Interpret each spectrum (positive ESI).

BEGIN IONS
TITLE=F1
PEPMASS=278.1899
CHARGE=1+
91.054 423 C7H7+ loss of C13H17N
105.070 514 C8H9+ loss of C12H15N
115.054 433 C9H7+ loss of C11H17N
117.071 516 C9H9+ loss of C11H15N
128.060 437
129.071 338 C10H9+ loss of C10H15N
149.021 189
154.077 135
155.088 153
178.077 628
179.086 220 C14H11+ loss of C6H13N
189.070 135
190.078 209
191.086 999 C15H11+ loss of C5H13N
192.091 377
193.102 232 C15H13+ loss of C5H11N
193.948 211
203.088 470
204.094 487
205.104 667
212.919 215
217.097 216
218.108 489
233.132 800 C18H17+ loss of C2H7N
234.000 139
234.955 213
252.918 145
278.190 390 C20H24N+ (precursor)
END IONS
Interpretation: The ion is C20H24N+. Confidence 1.00. tR 4.3 min.

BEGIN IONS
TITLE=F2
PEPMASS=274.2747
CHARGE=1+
88.076 18 C4H10NO+ loss of C12H26O
98.987 16
99.963 20
102.092 40 C5H12NO+ loss of C11H24O
103.096 17
106.086 84 C4H12NO2+ loss of C12H24
119.109 20
130.125 19
152.945 25
180.929 19
187.043 18
187.152 17
192.024 19
193.973 27
200.938 18
212.238 51 C14H30N+ loss of C2H6O2
216.929 19
230.250 20
230.928 19
233.134 19
248.945 18
249.100 18
252.902 17
256.263 237 C16H34NO+ loss of H2O
257.264 64
261.936 20
272.186 17
274.274 999 C16H36NO2+ (precursor)
END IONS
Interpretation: The ion is C16H36NO2+. Confidence 0.95. tR 5.3 min.
Possible structures (probability): Palmitic acid, CCCCCCCCCCCCCCCC(=O)O as [M+NH4]+, p=23% | Lauryldiethanolamine, CCCCCCCCCCCCN(CCO)CCO as [M+H]+, p=9% | not listed, p=68%

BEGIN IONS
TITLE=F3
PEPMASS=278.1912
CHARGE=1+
51.968 114
56.932 119
68.043 119
91.060 300
105.071 423
115.055 177 C9H7+ loss of C11H17N
117.070 547 C9H9+ loss of C11H15N
129.069 199 C10H9+ loss of C10H15N
135.928 117
141.068 162
149.027 135
153.069 117 C12H9+ loss of C8H15N
155.086 338 C12H11+ loss of C8H13N
178.079 492
179.088 271
191.086 999 C15H11+ loss of C5H13N
192.090 301
193.101 181 C15H13+ loss of C5H11N
202.084 124
203.086 244
204.094 313
205.102 239 C16H13+ loss of C4H11N
217.100 167
218.111 490
221.134 122 C17H17+ loss of C3H7N
233.133 443 C18H17+ loss of C2H7N
234.138 164
278.192 177 C20H24N+ (precursor)
END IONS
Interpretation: The ion is C20H24N+. Confidence 1.00. tR 11.4 min.

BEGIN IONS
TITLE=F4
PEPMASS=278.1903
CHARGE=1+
84.080 144 C5H10N+ loss of C15H14
91.053 288 C7H7+ loss of C13H17N
91.069 155
105.070 471 C8H9+ loss of C12H15N
106.074 228
115.054 413 C9H7+ loss of C11H17N
115.072 121
117.070 826 C9H9+ loss of C11H15N
121.028 193
129.069 502 C10H9+ loss of C10H15N
142.077 191
149.023 579
155.085 406 C12H11+ loss of C8H13N
178.079 397
179.087 348 C14H11+ loss of C6H13N
180.086 168
191.085 999 C15H11+ loss of C5H13N
192.092 414
202.078 301
203.085 392
204.095 374
205.099 361
217.103 141
218.109 591
231.121 130
233.130 644
234.133 277
235.145 146
END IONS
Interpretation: The ion is C20H24N+. Confidence 1.00. tR 9.7 min.

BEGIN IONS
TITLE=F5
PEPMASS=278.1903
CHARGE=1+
58.084 128
84.075 132
91.055 215 C7H7+ loss of C13H17N
99.985 152
103.053 125 C8H7+ loss of C12H17N
105.069 387 C8H9+ loss of C12H15N
116.990 119
117.071 916 C9H9+ loss of C11H15N
119.048 124
129.069 279 C10H9+ loss of C10H15N
141.070 119 C11H9+ loss of C9H15N
143.010 119
154.075 163
155.083 260
178.080 208
179.086 326 C14H11+ loss of C6H13N
191.087 999 C15H11+ loss of C5H13N
192.090 354
193.102 169 C15H13+ loss of C5H11N
193.948 136
203.086 327
204.089 149
205.101 327 C16H13+ loss of C4H11N
206.106 193
207.122 157
218.110 352
233.133 672 C18H17+ loss of C2H7N
278.193 327 C20H24N+ (precursor)
END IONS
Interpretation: The ion is C20H24N+. Confidence 1.00. tR 5.4 min.

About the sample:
Instrument: maXis
Run details: run type: blank; method: C18 reverse phase, positive ESI LC-MS/MS
